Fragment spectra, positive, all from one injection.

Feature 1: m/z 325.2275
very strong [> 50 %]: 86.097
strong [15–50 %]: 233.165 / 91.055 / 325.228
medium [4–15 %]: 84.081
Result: Composition C21H29N2O+; not identified further. It comes off at 1988 s.
Fragment ions: 325.228 C21H29N2O+ (precursor); 233.165 C14H21N2O+; 91.055 C7H7+; 86.097 C5H12N+; 84.081 C5H10N+

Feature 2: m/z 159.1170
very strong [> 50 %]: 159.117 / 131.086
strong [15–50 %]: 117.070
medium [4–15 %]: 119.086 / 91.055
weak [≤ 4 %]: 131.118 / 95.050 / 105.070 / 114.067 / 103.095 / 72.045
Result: Composition C12H15+; not identified further. It comes off at 1989 s.
Fragment ions: 159.117 C12H15+ (precursor); 131.086 C10H11+; 119.086 C9H11+; 117.070 C9H9+; 105.070 C8H9+; 91.055 C7H7+

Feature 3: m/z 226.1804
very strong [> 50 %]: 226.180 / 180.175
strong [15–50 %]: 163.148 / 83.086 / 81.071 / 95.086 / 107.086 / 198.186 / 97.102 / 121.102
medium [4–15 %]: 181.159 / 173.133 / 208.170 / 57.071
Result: Composition C13H24NO2+; not identified further. It comes off at 1989 s.
Possible structures (probability): 0.09 13-amino-13-oxotridecanoic acid, NC(=O)CCCCCCCCCCCC(=O)O as [M+H-H2O]+ (in silico); 0.03 azacyclotetradecane-2,14-dione, O=C1CCCCCCCCCCCC(=O)N1 as [M+H]+; 0.03 12-(methylamino)-12-oxododecanoic acid, CNC(=O)CCCCCCCCCCC(=O)O as [M+H-H2O]+; 0.85 not listed
Fragment ions: 226.180 C13H24NO2+ (precursor); 208.170 C13H22NO+; 198.186 C12H24NO+; 181.159 C12H21O+; 180.175 C12H22N+; 173.133 C13H17+; 163.148 C12H19+; 121.102 C9H13+; 107.086 C8H11+; 97.102 C7H13+; 95.086 C7H11+; 83.086 C6H11+; 81.071 C6H9+; 57.071 C4H9+

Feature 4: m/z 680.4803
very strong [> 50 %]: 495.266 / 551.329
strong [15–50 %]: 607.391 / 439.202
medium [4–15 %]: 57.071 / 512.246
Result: Composition C42H67NO4P+; not identified further. Another ion of the same compound would help confirm this. It comes off at 1991 s.
Fragment ions: 551.329 C34H48O4P+; 495.266 C30H40O4P+; 57.071 C4H9+

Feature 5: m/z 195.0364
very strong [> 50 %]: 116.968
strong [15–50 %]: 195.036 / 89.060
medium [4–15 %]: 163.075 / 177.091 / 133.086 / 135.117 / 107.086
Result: Unassigned. It comes off at 1992 s.

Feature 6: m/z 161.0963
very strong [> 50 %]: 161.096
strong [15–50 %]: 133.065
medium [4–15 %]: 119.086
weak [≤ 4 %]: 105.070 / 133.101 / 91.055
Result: Composition C11H13O+; not identified further. It comes off at 1995 s.
Fragment ions: 161.096 C11H13O+ (precursor); 133.101 C10H13+; 133.065 C9H9O+; 119.086 C9H11+; 105.070 C8H9+; 91.055 C7H7+

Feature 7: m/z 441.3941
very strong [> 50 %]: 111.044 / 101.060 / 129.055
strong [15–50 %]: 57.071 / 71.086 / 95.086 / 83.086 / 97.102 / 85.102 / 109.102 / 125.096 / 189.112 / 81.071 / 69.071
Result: Ion C27H53O4+, likely [M+H]+ of C27H52O4; structure open. Class: Fatty Acyls. It comes off at 1996 s.
Fragment ions: 189.112 C9H17O4+; 129.055 C6H9O3+; 125.096 C8H13O+; 111.044 C6H7O2+; 109.102 C8H13+; 101.060 C5H9O2+; 97.102 C7H13+; 95.086 C7H11+; 85.102 C6H13+; 83.086 C6H11+; 81.071 C6H9+; 71.086 C5H11+; 69.071 C5H9+; 57.071 C4H9+

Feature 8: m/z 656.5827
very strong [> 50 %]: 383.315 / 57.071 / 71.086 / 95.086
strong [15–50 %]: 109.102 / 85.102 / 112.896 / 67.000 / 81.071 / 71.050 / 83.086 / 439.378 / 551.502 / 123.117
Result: Level 3: TG 36:0 | C39H74O6 | [M+NH4]+. It comes off at 1999 s.
Fragment ions: 123.117 C9H15+; 109.102 C8H13+; 95.086 C7H11+; 85.102 C6H13+; 83.086 C6H11+; 81.071 C6H9+; 71.086 C5H11+; 71.050 C4H7O+; 57.071 C4H9+

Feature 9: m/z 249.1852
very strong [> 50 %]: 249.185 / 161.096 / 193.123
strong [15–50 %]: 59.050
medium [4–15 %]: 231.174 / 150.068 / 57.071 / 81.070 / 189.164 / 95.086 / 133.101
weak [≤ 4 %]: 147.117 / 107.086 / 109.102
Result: Composition C16H25O2+; not identified further. It comes off at 2002 s.
Fragment ions: 249.185 C16H25O2+ (precursor); 193.123 C12H17O2+; 189.164 C14H21+; 161.096 C11H13O+; 150.068 C9H10O2+•; 147.117 C11H15+; 133.101 C10H13+; 109.102 C8H13+; 107.086 C8H11+; 95.086 C7H11+; 81.070 C6H9+; 59.050 C3H7O+; 57.071 C4H9+

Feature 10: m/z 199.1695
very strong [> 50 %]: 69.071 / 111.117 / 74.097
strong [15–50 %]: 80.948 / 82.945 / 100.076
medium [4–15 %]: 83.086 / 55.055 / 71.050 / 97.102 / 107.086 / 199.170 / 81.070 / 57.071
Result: Composition C12H23O2+; not identified further. It comes off at 2006 s.
Possible structures (probability): 0.12 CC(C)C(=O)OCC(C)(C)C(O)C(C)C as [M+H-H2O]+; 0.03 [(E)-6-methylhept-4-enyl] 2-methylpropanoate, CC(C)C=CCCCOC(=O)C(C)C as [M+H]+; 0.85 not listed
Fragment ions: 199.170 C12H23O2+ (precursor); 111.117 C8H15+; 107.086 C8H11+; 97.102 C7H13+; 83.086 C6H11+; 81.070 C6H9+; 71.050 C4H7O+; 69.071 C5H9+; 57.071 C4H9+; 55.055 C4H7+

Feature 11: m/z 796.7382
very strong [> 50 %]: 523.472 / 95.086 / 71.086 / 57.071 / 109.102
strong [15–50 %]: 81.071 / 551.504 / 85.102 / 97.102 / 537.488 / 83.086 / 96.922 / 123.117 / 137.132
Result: [M+NH4]+ of TG 46:0, C49H94O6 (rule-based lipid annotation). It comes off at 2015 s.
Fragment ions: 551.504 C35H67O4+; 137.132 C10H17+; 123.117 C9H15+; 109.102 C8H13+; 97.102 C7H13+; 95.086 C7H11+; 85.102 C6H13+; 83.086 C6H11+; 81.071 C6H9+; 71.086 C5H11+; 57.071 C4H9+

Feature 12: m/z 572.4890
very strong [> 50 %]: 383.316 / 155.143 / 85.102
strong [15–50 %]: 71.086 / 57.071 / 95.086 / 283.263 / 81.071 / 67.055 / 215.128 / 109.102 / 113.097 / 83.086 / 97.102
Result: Lipid: TG 30:0 (C33H62O6, [M+NH4]+). Only the total of carbons and double bonds is known. It comes off at 2015 s.
Fragment ions: 383.316 C23H43O4+; 215.128 C11H19O4+; 155.143 C10H19O+; 113.097 C7H13O+; 109.102 C8H13+; 97.102 C7H13+; 95.086 C7H11+; 85.102 C6H13+; 83.086 C6H11+; 81.071 C6H9+; 71.086 C5H11+; 67.055 C5H7+; 57.071 C4H9+

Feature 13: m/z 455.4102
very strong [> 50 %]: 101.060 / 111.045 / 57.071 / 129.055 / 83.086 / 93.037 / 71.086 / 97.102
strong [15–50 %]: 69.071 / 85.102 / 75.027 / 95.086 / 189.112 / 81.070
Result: Ion C28H55O4+, likely [M+H]+ of C28H54O4; structure open. Class: Fatty Acyls. It comes off at 2015 s.
Fragment ions: 189.112 C9H17O4+; 129.055 C6H9O3+; 111.045 C6H7O2+; 101.060 C5H9O2+; 97.102 C7H13+; 95.086 C7H11+; 85.102 C6H13+; 83.086 C6H11+; 81.070 C6H9+; 71.086 C5H11+; 69.071 C5H9+; 57.071 C4H9+

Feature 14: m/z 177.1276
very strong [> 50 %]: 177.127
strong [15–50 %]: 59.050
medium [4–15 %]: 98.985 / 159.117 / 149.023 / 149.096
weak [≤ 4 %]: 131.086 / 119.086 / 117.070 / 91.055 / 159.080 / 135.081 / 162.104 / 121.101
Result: Composition C12H17O+; not identified further. It comes off at 2018 s.
Fragment ions: 177.127 C12H17O+ (precursor); 159.117 C12H15+; 149.096 C10H13O+; 135.081 C9H11O+; 131.086 C10H11+; 121.101 C9H13+; 119.086 C9H11+; 117.070 C9H9+; 91.055 C7H7+; 59.050 C3H7O+

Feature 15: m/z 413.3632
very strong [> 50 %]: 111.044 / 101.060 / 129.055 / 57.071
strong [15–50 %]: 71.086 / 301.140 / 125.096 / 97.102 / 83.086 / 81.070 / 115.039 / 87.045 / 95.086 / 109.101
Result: Ion C25H49O4+, likely [M+H]+ of C25H48O4; structure open. Class: Fatty Acyls. It comes off at 2019 s.
Fragment ions: 129.055 C6H9O3+; 125.096 C8H13O+; 115.039 C5H7O3+; 111.044 C6H7O2+; 109.101 C8H13+; 101.060 C5H9O2+; 97.102 C7H13+; 95.086 C7H11+; 87.045 C4H7O2+; 83.086 C6H11+; 81.070 C6H9+; 71.086 C5H11+; 57.071 C4H9+

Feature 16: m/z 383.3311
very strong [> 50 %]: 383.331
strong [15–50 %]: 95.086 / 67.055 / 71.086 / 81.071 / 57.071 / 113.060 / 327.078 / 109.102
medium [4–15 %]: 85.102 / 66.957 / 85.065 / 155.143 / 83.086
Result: Best ion formula, uncertain: C27H43O+. It comes off at 2019 s.
Fragment ions: 383.331 C27H43O+ (precursor); 155.143 C10H19O+; 109.102 C8H13+; 95.086 C7H11+; 85.102 C6H13+; 85.065 C5H9O+; 83.086 C6H11+; 81.071 C6H9+; 71.086 C5H11+; 67.055 C5H7+; 57.071 C4H9+

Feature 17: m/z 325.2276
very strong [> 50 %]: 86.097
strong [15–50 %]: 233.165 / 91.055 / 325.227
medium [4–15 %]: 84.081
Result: [M]+ of Denatonium (C21H29N2O); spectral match. CC[N+](CC)(CC(=O)Nc1c(C)cccc1C)Cc1ccccc1. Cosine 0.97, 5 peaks. It comes off at 2021 s.
Fragment ions: 325.227 C21H29N2O+ (precursor); 233.165 C14H21N2O+; 91.055 C7H7+ benzyl/tropylium; 86.097 C5H12N+; 84.081 C5H10N+

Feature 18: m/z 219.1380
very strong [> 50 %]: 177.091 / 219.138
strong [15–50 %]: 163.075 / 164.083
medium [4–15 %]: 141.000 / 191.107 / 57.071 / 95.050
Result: Composition C14H19O2+; not identified further. It comes off at 2022 s.
Possible structures for C14H18O2 [M+H]+ (probability): 0.12 2,2,7,7-tetramethyl-3,6-dihydrofuro[3,2-g][1]benzofuran, CC1(C)Cc2ccc3c(c2O1)OC(C)(C)C3; 0.05 3,8-dimethyl-2,3,4,7,8,9-hexahydropyrano[2,3-g]chromene, CC1COc2cc3c(cc2C1)OCC(C)C3; 0.04 2,2-dimethyl-7-(2-methylprop-2-enoxy)-3H-1-benzofuran, C=C(C)COc1cccc2c1OC(C)(C)C2; 0.79 not listed
Fragment ions: 219.138 C14H19O2+ (precursor); 191.107 C12H15O2+; 177.091 C11H13O2+; 164.083 C10H12O2+•; 163.075 C10H11O2+; 95.050 C6H7O+; 57.071 C4H9+

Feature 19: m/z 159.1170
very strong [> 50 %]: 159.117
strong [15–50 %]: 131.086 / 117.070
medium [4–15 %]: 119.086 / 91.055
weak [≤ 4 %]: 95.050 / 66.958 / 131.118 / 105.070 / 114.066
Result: Composition C12H15+; not identified further. It comes off at 2022 s.
Fragment ions: 159.117 C12H15+ (precursor); 131.086 C10H11+; 119.086 C9H11+; 117.070 C9H9+; 105.070 C8H9+; 91.055 C7H7+

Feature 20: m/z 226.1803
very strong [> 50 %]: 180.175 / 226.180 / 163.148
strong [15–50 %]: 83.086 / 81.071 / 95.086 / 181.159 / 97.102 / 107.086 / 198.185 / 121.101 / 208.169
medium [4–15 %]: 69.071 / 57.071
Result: Composition C13H24NO2+; not identified further. It comes off at 2025 s.
Possible structures (probability): 0.09 13-amino-13-oxotridecanoic acid, NC(=O)CCCCCCCCCCCC(=O)O as [M+H-H2O]+ (in silico); 0.03 azacyclotetradecane-2,14-dione, O=C1CCCCCCCCCCCC(=O)N1 as [M+H]+; 0.03 12-(methylamino)-12-oxododecanoic acid, CNC(=O)CCCCCCCCCCC(=O)O as [M+H-H2O]+; 0.85 not listed
Fragment ions: 226.180 C13H24NO2+ (precursor); 198.185 C12H24NO+; 181.159 C12H21O+; 180.175 C12H22N+; 163.148 C12H19+; 121.101 C9H13+; 107.086 C8H11+; 97.102 C7H13+; 95.086 C7H11+; 83.086 C6H11+; 81.071 C6H9+; 69.071 C5H9+; 57.071 C4H9+

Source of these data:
Species named by the depositors: Bathymodiolus antarcticus|1684310
MS platform: Q Exactive
Preparation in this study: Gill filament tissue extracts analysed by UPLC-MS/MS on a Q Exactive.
Material: gill filament
Study: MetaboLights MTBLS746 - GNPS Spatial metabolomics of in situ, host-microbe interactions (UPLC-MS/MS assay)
